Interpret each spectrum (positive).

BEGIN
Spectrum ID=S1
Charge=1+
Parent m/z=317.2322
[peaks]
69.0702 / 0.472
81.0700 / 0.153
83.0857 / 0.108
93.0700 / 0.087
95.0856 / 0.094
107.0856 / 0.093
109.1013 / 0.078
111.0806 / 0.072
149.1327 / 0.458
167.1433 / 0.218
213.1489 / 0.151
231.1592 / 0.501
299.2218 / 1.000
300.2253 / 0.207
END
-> Ion C17H33O5+, likely [M+H]+ of C17H32O5; structure open. Estimated probability 0.99. Elutes at 4.7 min.
Candidates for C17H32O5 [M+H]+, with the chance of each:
CC(C)(CO)COC(=O)CCCCCCCCCCC(=O)O (in silico): 0.21
12-(5-hydroxypentoxy)-12-oxododecanoic acid, O=C(O)CCCCCCCCCCC(=O)OCCCCCO: 0.05
something else: 0.74
Peaks:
69.0702: C5H9+
81.0700: C6H9+
83.0857: C6H11+
93.0700: C7H9+
95.0856: C7H11+
107.0856: C8H11+
109.1013: C8H13+
111.0806: C7H11O+
149.1327: C11H17+
167.1433: C11H19O+
213.1489: C12H21O3+
231.1592: C12H23O4+
299.2218: C17H31O4+

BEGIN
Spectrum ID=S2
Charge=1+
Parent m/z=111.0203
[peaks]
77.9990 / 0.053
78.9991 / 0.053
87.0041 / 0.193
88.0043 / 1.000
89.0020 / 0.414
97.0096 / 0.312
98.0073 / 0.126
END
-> Not annotated. Elutes at 4.7 min.

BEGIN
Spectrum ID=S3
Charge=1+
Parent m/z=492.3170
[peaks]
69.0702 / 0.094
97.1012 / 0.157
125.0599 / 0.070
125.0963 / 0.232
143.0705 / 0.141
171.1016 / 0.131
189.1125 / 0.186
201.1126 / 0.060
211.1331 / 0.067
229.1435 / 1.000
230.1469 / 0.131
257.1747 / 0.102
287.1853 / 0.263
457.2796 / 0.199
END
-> Ion C24H46NO9+, likely [M+NH4]+ of C24H42O9; structure open. Estimated probability 0.95. Elutes at 4.7 min.
Peaks:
69.0702: C5H9+
97.1012: C7H13+
125.0599: C7H9O2+
125.0963: C8H13O+
143.0705: C7H11O3+
171.1016: C9H15O3+
189.1125: C9H17O4+
201.1126: C10H17O4+
211.1331: C12H19O3+
229.1435: C12H21O4+
257.1747: C14H25O4+
287.1853: C15H27O5+
457.2796: C24H41O8+

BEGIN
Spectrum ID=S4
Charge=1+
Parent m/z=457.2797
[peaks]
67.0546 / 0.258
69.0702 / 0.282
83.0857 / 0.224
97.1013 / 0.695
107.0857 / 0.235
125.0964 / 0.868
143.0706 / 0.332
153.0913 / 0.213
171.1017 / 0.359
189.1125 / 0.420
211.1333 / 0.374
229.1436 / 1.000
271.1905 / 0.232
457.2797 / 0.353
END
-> Composition C24H41O8+; not identified further. Estimated probability 0.94. Elutes at 4.7 min.
Peaks:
67.0546: C5H7+
69.0702: C5H9+
83.0857: C6H11+
97.1013: C7H13+
107.0857: C8H11+
125.0964: C8H13O+
143.0706: C7H11O3+
153.0913: C9H13O2+
171.1017: C9H15O3+
189.1125: C9H17O4+
211.1333: C12H19O3+
229.1436: C12H21O4+
271.1905: C15H27O4+
457.2797: precursor

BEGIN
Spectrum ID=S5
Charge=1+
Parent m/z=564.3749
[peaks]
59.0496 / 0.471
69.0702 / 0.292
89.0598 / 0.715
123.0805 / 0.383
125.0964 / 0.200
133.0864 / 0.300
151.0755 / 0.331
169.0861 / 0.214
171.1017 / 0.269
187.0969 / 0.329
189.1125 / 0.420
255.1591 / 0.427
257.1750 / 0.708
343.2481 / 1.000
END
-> Ion C28H54NO10+, likely [M+NH4]+ of C28H50O10; structure open. Estimated probability 0.90. Elutes at 4.8 min.
Peaks:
59.0496: C3H7O+
69.0702: C5H9+
89.0598: C4H9O2+
123.0805: C8H11O+
125.0964: C8H13O+
133.0864: C6H13O3+
151.0755: C9H11O2+
169.0861: C9H13O3+
171.1017: C9H15O3+
187.0969: C9H15O4+
189.1125: C9H17O4+
255.1591: C14H23O4+
257.1750: C14H25O4+
343.2481: C19H35O5+

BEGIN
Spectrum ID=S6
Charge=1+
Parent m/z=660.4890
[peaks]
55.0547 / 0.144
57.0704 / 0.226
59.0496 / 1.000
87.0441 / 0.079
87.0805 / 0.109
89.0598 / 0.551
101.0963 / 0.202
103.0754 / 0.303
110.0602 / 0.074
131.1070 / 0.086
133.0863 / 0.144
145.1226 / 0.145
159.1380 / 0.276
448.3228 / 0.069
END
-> Ion C32H70NO12+, likely [M+NH4]+ of C32H66O12; structure open. Likely class: Organooxygen compounds. Estimated probability 0.97. Elutes at 4.8 min.
Peaks:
55.0547: C4H7+
57.0704: C4H9+
59.0496: C3H7O+
87.0441: C4H7O2+
87.0805: C5H11O+
89.0598: C4H9O2+
101.0963: C6H13O+
103.0754: C5H11O2+
131.1070: C7H15O2+
133.0863: C6H13O3+
145.1226: C8H17O2+
159.1380: C9H19O2+

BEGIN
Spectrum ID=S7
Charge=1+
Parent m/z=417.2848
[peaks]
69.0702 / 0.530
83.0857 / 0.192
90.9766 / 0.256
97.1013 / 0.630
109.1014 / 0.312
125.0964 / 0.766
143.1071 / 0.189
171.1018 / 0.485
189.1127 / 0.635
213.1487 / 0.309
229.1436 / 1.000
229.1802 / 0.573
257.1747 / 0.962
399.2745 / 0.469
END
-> C22H41O7+ fits the precursor and fragments; [M+H]+ of C22H40O7. Structure not assigned. Elutes at 4.8 min.
Peaks:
69.0702: C5H9+
83.0857: C6H11+
97.1013: C7H13+
109.1014: C8H13+
125.0964: C8H13O+
143.1071: C8H15O2+
171.1018: C9H15O3+
189.1127: C9H17O4+
213.1487: C12H21O3+
229.1436: C12H21O4+
229.1802: C13H25O3+
257.1747: C14H25O4+
399.2745: C22H39O6+

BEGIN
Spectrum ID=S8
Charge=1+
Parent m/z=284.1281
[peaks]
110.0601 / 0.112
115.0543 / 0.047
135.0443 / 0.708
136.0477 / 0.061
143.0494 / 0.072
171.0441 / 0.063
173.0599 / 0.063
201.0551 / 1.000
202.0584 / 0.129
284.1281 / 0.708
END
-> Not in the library, but it fragments like Piperyline (O=C(C=CC=Cc1ccc2c(c1)OCO2)N1CCCC1) offset by +12.0000 = +C. Formula C17H17NO3, [M+H]+. Treat the relationship as a lead only. Elutes at 4.8 min.
Peaks:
110.0601: C6H8NO+
115.0543: C9H7+
135.0443: C8H7O2+
143.0494: C10H7O+
171.0441: C11H7O2+
173.0599: C11H9O2+
201.0551: C12H9O3+
284.1281: precursor

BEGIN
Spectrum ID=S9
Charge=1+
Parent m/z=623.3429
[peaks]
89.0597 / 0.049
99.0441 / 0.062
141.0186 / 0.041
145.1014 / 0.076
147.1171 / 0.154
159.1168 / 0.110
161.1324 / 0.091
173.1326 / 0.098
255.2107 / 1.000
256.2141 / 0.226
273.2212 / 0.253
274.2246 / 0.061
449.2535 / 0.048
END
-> Ion C33H51O11+, likely [M+H]+ of C33H50O11; structure open. Likely class: Steroids and steroid derivatives. Estimated probability 0.94. Elutes at 4.8 min.
Candidates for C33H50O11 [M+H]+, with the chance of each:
CC1C2C(CC3C4CCC5CC(OC6OC(C(=O)O)C(O)C(O)C6O)CCC5(C)C4CCC32C)OC12CCC(C(=O)O)CO2 (in silico): 0.14
something else: 0.86
Peaks:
89.0597: C4H9O2+
99.0441: C5H7O2+
141.0186: C6H5O4+
145.1014: C11H13+
147.1171: C11H15+
159.1168: C12H15+
161.1324: C12H17+
173.1326: C13H17+
255.2107: C19H27+
273.2212: C19H29O+
449.2535: C25H37O7+

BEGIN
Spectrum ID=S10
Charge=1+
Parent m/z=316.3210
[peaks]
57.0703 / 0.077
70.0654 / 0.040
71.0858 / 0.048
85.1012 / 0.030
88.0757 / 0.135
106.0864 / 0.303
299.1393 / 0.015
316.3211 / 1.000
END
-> Composition C19H42NO2+; not identified further. Estimated probability 1.00. Elutes at 4.8 min.
Peaks:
57.0703: C4H9+
71.0858: C5H11+
85.1012: C6H13+
316.3211: precursor

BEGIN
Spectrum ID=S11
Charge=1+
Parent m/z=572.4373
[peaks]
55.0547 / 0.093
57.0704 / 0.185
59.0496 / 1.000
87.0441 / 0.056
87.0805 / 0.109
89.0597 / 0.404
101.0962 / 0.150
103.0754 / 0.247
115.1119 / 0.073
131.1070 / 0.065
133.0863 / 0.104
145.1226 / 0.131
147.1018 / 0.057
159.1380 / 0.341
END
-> Ion C28H62NO10+, likely [M+NH4]+ of C28H58O10; structure open. Likely class: Organooxygen compounds. Estimated probability 0.97. Elutes at 4.9 min.
Peaks:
55.0547: C4H7+
57.0704: C4H9+
59.0496: C3H7O+
87.0441: C4H7O2+
87.0805: C5H11O+
89.0597: C4H9O2+
101.0962: C6H13O+
103.0754: C5H11O2+
115.1119: C7H15O+
131.1070: C7H15O2+
133.0863: C6H13O3+
145.1226: C8H17O2+
147.1018: C7H15O3+
159.1380: C9H19O2+

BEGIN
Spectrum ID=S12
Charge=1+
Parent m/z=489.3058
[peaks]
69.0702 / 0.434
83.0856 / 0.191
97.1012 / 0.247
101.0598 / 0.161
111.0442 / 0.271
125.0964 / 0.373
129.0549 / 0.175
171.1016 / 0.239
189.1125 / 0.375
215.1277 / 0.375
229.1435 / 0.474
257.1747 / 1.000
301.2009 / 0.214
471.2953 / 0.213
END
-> Ion C25H45O9+, likely [M+H]+ of C25H44O9; structure open. Estimated probability 0.94. Elutes at 4.9 min.
Peaks:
69.0702: C5H9+
83.0856: C6H11+
97.1012: C7H13+
101.0598: C5H9O2+
111.0442: C6H7O2+
125.0964: C8H13O+
129.0549: C6H9O3+
171.1016: C9H15O3+
189.1125: C9H17O4+
215.1277: C11H19O4+
229.1435: C12H21O4+
257.1747: C14H25O4+
301.2009: C16H29O5+
471.2953: C25H43O8+

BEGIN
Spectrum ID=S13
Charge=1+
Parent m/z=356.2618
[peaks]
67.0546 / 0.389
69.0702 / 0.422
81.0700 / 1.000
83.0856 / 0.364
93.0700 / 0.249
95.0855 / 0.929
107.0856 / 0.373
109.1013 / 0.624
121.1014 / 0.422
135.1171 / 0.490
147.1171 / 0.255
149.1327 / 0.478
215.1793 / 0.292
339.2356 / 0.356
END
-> Formula C20H37NO2S ([M+H]+), rings plus double bonds: 3. No structure assigned. Elutes at 4.9 min.
Peaks:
67.0546: C5H7+
69.0702: C5H9+
81.0700: C6H9+
83.0856: C6H11+
93.0700: C7H9+
95.0855: C7H11+
107.0856: C8H11+
109.1013: C8H13+
121.1014: C9H13+
135.1171: C10H15+
147.1171: C11H15+
149.1327: C11H17+
339.2356: C20H35O2S+

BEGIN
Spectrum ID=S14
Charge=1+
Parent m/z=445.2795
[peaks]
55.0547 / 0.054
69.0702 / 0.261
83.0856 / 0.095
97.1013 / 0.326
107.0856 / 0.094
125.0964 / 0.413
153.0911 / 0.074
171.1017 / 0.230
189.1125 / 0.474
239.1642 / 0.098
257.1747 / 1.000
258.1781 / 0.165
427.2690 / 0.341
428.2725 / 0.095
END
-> Ion C23H41O8+, likely [M+H]+ of C23H40O8; structure open. Estimated probability 0.98. Elutes at 4.9 min.
Candidates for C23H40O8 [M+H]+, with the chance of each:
CC(C)(COC(=O)CCCCCCCC(=O)O)COC(=O)CCCCCCCC(=O)O (in silico): 0.14
something else: 0.86
Peaks:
55.0547: C4H7+
69.0702: C5H9+
83.0856: C6H11+
97.1013: C7H13+
107.0856: C8H11+
125.0964: C8H13O+
153.0911: C9H13O2+
171.1017: C9H15O3+
189.1125: C9H17O4+
239.1642: C14H23O3+
257.1747: C14H25O4+
427.2690: C23H39O7+

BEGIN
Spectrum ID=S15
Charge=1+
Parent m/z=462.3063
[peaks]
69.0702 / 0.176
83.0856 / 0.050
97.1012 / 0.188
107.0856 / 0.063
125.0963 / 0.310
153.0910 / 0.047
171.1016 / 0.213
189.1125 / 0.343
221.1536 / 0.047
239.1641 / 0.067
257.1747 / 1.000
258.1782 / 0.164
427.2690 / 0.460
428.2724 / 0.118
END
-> Ion C23H44NO8+, likely [M+NH4]+ of C23H40O8; structure open. Estimated probability 0.98. Elutes at 4.9 min.
Candidates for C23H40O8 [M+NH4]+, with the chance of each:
CC(C)(COC(=O)CCCCCCCC(=O)O)COC(=O)CCCCCCCC(=O)O (in silico): 0.13
O=C(O)CCCCCCCC(=O)OCCCCCOC(=O)CCCCCCCC(=O)O (in silico): 0.03
something else: 0.84
Peaks:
69.0702: C5H9+
83.0856: C6H11+
97.1012: C7H13+
107.0856: C8H11+
125.0963: C8H13O+
153.0910: C9H13O2+
171.1016: C9H15O3+
189.1125: C9H17O4+
221.1536: C14H21O2+
239.1641: C14H23O3+
257.1747: C14H25O4+
427.2690: C23H39O7+

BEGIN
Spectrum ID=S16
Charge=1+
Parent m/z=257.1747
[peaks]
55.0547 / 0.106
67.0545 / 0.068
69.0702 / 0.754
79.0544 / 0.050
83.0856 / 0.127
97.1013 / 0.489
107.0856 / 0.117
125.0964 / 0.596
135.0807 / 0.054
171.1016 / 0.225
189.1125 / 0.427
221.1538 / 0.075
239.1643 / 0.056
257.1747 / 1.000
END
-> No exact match. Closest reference: Azelaic acid, O=C(O)CCCCCCCC(=O)O ([M+H]+ 189.1121), shifted by +68.0626 (+C5H8). Ion C14H25O4+, neutral C14H24O4. Treat the relationship as a lead only. Possibly an in-source product of S12. Elutes at 4.9 min.
Peaks:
55.0547: C4H7+
67.0545: C5H7+
69.0702: C5H9+
79.0544: C6H7+
83.0856: C6H11+
97.1013: C7H13+
107.0856: C8H11+
125.0964: C8H13O+
135.0807: C9H11O+
171.1016: C9H15O3+
189.1125: C9H17O4+
221.1538: C14H21O2+
239.1643: C14H23O3+
257.1747: precursor

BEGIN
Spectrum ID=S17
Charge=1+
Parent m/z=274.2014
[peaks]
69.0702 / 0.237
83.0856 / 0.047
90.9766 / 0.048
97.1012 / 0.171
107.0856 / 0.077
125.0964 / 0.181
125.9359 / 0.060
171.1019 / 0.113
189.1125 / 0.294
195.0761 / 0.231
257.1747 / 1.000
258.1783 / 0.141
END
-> Composition C14H28NO4+; not identified further. Estimated probability 0.99. Elutes at 4.9 min.
Peaks:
69.0702: C5H9+
83.0856: C6H11+
97.1012: C7H13+
107.0856: C8H11+
125.0964: C8H13O+
171.1019: C9H15O3+
189.1125: C9H17O4+
257.1747: C14H25O4+

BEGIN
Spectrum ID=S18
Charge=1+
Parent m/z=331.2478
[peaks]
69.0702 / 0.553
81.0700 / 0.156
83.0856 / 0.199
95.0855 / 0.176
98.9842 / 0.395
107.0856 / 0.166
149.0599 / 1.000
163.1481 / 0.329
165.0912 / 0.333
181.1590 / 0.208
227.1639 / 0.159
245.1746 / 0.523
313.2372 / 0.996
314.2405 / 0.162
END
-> Ion C18H35O5+, likely [M+H]+ of C18H34O5; structure open. Estimated probability 0.85. Elutes at 5.0 min.
Candidates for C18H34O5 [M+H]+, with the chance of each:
CC(C)(CO)COC(=O)CCCCCCCCCCCC(=O)O (in silico): 0.13
12-(6-hydroxyhexanoyloxy)dodecanoic acid, O=C(O)CCCCCCCCCCCOC(=O)CCCCCO: 0.08
13-(5-hydroxypentoxy)-13-oxotridecanoic acid, O=C(O)CCCCCCCCCCCC(=O)OCCCCCO: 0.05
something else: 0.74
Peaks:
69.0702: C5H9+
81.0700: C6H9+
83.0856: C6H11+
95.0855: C7H11+
107.0856: C8H11+
149.0599: C9H9O2+
163.1481: C12H19+
165.0912: C10H13O2+
181.1590: C12H21O+
227.1639: C13H23O3+
245.1746: C13H25O4+
313.2372: C18H33O4+

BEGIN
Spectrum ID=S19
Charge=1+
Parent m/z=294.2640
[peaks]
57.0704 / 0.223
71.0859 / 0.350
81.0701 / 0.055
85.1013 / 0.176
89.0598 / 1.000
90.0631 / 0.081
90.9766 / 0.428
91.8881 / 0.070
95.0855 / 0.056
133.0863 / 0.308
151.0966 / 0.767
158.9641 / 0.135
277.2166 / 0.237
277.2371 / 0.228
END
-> Ion C15H36NO4+, likely [M+NH4]+ of C15H32O4; structure open. Likely class: Organooxygen compounds. Estimated probability 0.98. Elutes at 5.0 min.
Candidates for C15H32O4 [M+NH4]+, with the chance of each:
2-[2-(2-nonoxyethoxy)ethoxy]ethanol, CCCCCCCCCOCCOCCOCCO: 0.49
2-[2-[2-(7-methyloctoxy)ethoxy]ethoxy]ethanol, CC(C)CCCCCCOCCOCCOCCO: 0.04
2-[2-[2-(6-methyloctoxy)ethoxy]ethoxy]ethanol, CCC(C)CCCCCOCCOCCOCCO: 0.04
something else: 0.43
Peaks:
57.0704: C4H9+
71.0859: C5H11+
81.0701: C6H9+
85.1013: C6H13+
95.0855: C7H11+
151.0966: C6H15O4+
277.2371: C15H33O4+

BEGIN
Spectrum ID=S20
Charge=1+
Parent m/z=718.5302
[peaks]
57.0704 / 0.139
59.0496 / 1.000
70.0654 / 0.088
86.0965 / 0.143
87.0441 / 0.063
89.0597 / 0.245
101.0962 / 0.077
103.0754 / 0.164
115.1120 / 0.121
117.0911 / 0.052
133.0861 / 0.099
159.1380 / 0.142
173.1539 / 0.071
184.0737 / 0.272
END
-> Ion C35H76NO13+, likely [M+NH4]+ of C35H72O13; structure open. Likely class: Organooxygen compounds. Estimated probability 0.90. Elutes at 5.0 min.
Peaks:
57.0704: C4H9+
59.0496: C3H7O+
87.0441: C4H7O2+
89.0597: C4H9O2+
101.0962: C6H13O+
103.0754: C5H11O2+
115.1120: C7H15O+
117.0911: C6H13O2+
133.0861: C6H13O3+
159.1380: C9H19O2+
173.1539: C10H21O2+
184.0737: C9H12O4+•

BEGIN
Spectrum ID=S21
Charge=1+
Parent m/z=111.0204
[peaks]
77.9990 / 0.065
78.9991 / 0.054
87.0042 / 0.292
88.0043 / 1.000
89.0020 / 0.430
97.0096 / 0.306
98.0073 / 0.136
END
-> No confident match or formula. Elutes at 5.1 min.

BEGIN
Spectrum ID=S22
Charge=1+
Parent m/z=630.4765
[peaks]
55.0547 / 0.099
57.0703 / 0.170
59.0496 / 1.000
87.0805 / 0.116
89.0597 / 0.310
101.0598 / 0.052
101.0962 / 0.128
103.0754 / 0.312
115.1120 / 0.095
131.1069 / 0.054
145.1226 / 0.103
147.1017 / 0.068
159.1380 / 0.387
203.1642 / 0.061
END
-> Ion C31H68NO11+, likely [M+NH4]+ of C31H64O11; structure open. Estimated probability 0.96. Elutes at 5.1 min.
Peaks:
55.0547: C4H7+
57.0703: C4H9+
59.0496: C3H7O+
87.0805: C5H11O+
89.0597: C4H9O2+
101.0598: C5H9O2+
101.0962: C6H13O+
103.0754: C5H11O2+
115.1120: C7H15O+
131.1069: C7H15O2+
145.1226: C8H17O2+
147.1017: C7H15O3+
159.1380: C9H19O2+
203.1642: C11H23O3+

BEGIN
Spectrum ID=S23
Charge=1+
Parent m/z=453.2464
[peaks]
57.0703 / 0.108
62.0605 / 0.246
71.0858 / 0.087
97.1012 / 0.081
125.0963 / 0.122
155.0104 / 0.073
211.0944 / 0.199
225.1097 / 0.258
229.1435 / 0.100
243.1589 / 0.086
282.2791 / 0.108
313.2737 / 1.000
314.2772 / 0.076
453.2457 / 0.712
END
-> Ion C22H38NaO8+, likely [M+Na]+ of C22H38O8; structure open. Another ion of the same compound would help confirm this. Estimated probability 0.92. Elutes at 5.2 min.
Peaks:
57.0703: C4H9+
71.0858: C5H11+
97.1012: C7H13+
125.0963: C8H13O+
211.0944: C9H16NaO4+
225.1097: C10H18NaO4+
229.1435: C12H21O4+
243.1589: C13H23O4+
313.2737: C19H37O3+
453.2457: precursor

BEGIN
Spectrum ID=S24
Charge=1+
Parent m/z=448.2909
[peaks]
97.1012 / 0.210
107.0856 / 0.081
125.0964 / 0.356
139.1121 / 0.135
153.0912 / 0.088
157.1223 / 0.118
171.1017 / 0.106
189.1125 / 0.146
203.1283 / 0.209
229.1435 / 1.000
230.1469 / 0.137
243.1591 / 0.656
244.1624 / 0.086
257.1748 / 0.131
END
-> Ion C22H42NO8+, likely [M+NH4]+ of C22H38O8; structure open. Estimated probability 0.98. Elutes at 5.2 min.
Peaks:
97.1012: C7H13+
107.0856: C8H11+
125.0964: C8H13O+
139.1121: C9H15O+
153.0912: C9H13O2+
157.1223: C9H17O2+
171.1017: C9H15O3+
189.1125: C9H17O4+
203.1283: C10H19O4+
229.1435: C12H21O4+
243.1591: C13H23O4+
257.1748: C14H25O4+

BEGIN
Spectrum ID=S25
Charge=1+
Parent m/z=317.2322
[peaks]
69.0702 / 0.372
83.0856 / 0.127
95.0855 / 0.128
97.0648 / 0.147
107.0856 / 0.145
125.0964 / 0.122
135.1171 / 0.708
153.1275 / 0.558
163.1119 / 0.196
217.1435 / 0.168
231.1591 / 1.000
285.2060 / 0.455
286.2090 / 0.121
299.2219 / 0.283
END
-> Ion C17H33O5+, likely [M+H]+ of C17H32O5; structure open. Estimated probability 0.99. Elutes at 5.2 min.
Candidates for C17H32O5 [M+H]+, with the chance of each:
CC(C)(CO)COC(=O)CCCCCCCCCCC(=O)O (in silico): 0.07
COC(=O)CCCCCCCCCC(=O)OCC(C)(C)CO (in silico): 0.04
something else: 0.89
Peaks:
69.0702: C5H9+
83.0856: C6H11+
95.0855: C7H11+
97.0648: C6H9O+
107.0856: C8H11+
125.0964: C8H13O+
135.1171: C10H15+
153.1275: C10H17O+
163.1119: C11H15O+
217.1435: C11H21O4+
231.1591: C12H23O4+
285.2060: C16H29O4+
299.2219: C17H31O4+

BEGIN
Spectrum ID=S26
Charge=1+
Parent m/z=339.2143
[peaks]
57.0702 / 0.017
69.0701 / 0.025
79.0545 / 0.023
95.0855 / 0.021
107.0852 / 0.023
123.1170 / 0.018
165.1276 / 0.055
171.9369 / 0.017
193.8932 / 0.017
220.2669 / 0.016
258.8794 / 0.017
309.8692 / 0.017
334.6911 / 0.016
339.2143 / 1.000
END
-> Ion C17H32NaO5+, likely [M+Na]+ of C17H32O5; structure open. Another ion of the same compound would help confirm this. Estimated probability 0.92. Elutes at 5.2 min.
Peaks:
57.0702: C4H9+
69.0701: C5H9+
79.0545: C6H7+
95.0855: C7H11+
107.0852: C8H11+
123.1170: C9H15+
165.1276: C11H17O+
339.2143: precursor

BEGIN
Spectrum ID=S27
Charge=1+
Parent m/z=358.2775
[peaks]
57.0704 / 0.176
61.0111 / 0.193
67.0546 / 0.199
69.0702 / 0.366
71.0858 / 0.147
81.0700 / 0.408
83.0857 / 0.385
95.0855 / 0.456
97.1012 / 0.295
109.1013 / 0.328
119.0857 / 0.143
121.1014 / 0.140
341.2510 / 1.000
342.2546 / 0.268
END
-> Best ion formula, uncertain: C20H40NO2S+. Another ion of the same compound would help confirm this. Estimated probability 0.87. Elutes at 5.2 min.
Peaks:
57.0704: C4H9+
61.0111: C2H5S+
67.0546: C5H7+
69.0702: C5H9+
71.0858: C5H11+
81.0700: C6H9+
83.0857: C6H11+
95.0855: C7H11+
97.1012: C7H13+
109.1013: C8H13+
119.0857: C9H11+
121.1014: C9H13+
341.2510: C20H37O2S+

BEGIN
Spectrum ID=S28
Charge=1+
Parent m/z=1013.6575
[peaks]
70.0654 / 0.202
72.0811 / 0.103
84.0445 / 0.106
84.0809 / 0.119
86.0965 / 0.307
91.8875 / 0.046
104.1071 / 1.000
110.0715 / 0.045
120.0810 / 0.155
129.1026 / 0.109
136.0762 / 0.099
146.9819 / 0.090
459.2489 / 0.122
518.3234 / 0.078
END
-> Composition C48H100N2NaO14P2+; not identified further. Likely class: Glycerophospholipids. Estimated probability 0.98. Elutes at 5.2 min.
Peaks:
70.0654: C4H8N+
72.0811: C4H10N+
84.0445: C4H6NO+
84.0809: C5H10N+
86.0965: C5H12N+
104.1071: C5H14NO+
120.0810: C8H10N+
129.1026: C6H13N2O+
136.0762: C8H10NO+
146.9819: C2H5NaO4P+

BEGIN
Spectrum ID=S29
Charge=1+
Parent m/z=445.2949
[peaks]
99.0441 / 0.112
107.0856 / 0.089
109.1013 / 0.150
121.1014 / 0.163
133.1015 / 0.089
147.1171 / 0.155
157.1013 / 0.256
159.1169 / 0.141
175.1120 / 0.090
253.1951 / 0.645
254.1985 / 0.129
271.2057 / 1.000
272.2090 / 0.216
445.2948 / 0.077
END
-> Composition C27H41O5+; not identified further. Likely class: Steroids and steroid derivatives. Estimated probability 1.00. Elutes at 5.3 min.
Peaks:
99.0441: C5H7O2+
107.0856: C8H11+
109.1013: C8H13+
121.1014: C9H13+
133.1015: C10H13+
147.1171: C11H15+
157.1013: C12H13+
159.1169: C12H15+
175.1120: C12H15O+
253.1951: C19H25+
271.2057: C19H27O+
445.2948: precursor

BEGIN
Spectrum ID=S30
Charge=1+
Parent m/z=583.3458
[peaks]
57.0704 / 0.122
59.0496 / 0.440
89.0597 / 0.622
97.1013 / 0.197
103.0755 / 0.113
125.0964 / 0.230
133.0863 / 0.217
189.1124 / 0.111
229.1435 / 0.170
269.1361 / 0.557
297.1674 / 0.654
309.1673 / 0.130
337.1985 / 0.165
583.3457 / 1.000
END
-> Ion C29H52NaO10+, likely [M+Na]+ of C29H52O10; structure open. Estimated probability 0.92. Elutes at 5.3 min.
Peaks:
57.0704: C4H9+
59.0496: C3H7O+
89.0597: C4H9O2+
97.1013: C7H13+
103.0755: C5H11O2+
125.0964: C8H13O+
133.0863: C6H13O3+
189.1124: C9H17O4+
229.1435: C12H21O4+
269.1361: C12H22NaO5+
297.1674: C14H26NaO5+
309.1673: C15H26NaO5+
337.1985: C17H30NaO5+
583.3457: precursor

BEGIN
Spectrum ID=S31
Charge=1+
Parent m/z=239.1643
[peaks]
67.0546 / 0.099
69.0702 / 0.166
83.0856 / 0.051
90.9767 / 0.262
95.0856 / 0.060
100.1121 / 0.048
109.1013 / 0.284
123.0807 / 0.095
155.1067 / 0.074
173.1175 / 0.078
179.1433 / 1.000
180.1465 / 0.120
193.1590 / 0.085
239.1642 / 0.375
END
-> Composition C14H23O3+; not identified further. Estimated probability 1.00. Elutes at 5.3 min.
Peaks:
67.0546: C5H7+
69.0702: C5H9+
83.0856: C6H11+
95.0856: C7H11+
109.1013: C8H13+
123.0807: C8H11O+
155.1067: C9H15O2+
173.1175: C9H17O3+
179.1433: C12H19O+
193.1590: C13H21O+
239.1642: precursor

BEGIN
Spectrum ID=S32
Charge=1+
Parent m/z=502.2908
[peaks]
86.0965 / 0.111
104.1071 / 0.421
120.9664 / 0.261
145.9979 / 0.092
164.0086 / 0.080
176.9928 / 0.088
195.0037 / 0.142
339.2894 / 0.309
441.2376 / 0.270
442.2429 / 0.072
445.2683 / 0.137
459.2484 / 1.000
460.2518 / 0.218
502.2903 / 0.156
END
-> [M+Na]+ of C23H46NO7P. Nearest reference: LPE 18:1; the fit is partial. The chain is known only by its carbons and double bonds. Elutes at 5.3 min.
Peaks:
145.9979: C2H6NNaO3P+
164.0086: C2H8NNaO4P+
176.9928: C3H7NaO5P+
195.0037: C3H9NaO6P+
339.2894: C21H39O3+
441.2376: C21H39NaO6P+
459.2484: C21H41NaO7P+
502.2903: precursor

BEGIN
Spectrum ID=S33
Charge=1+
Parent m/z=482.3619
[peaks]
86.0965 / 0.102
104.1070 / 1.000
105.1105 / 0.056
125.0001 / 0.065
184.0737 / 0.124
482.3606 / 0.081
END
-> Lipid LPC O-16:0 (C24H52NO6P, [M+H]+), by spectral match. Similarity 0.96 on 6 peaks. Elutes at 5.4 min.
Peaks:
86.0965: C5H12N+
104.1070: C5H14NO+
125.0001: C2H6O4P+
184.0737: C5H15NO4P+
482.3606: precursor

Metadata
Species: Homo sapiens
Acquired on: Q Exactive
Study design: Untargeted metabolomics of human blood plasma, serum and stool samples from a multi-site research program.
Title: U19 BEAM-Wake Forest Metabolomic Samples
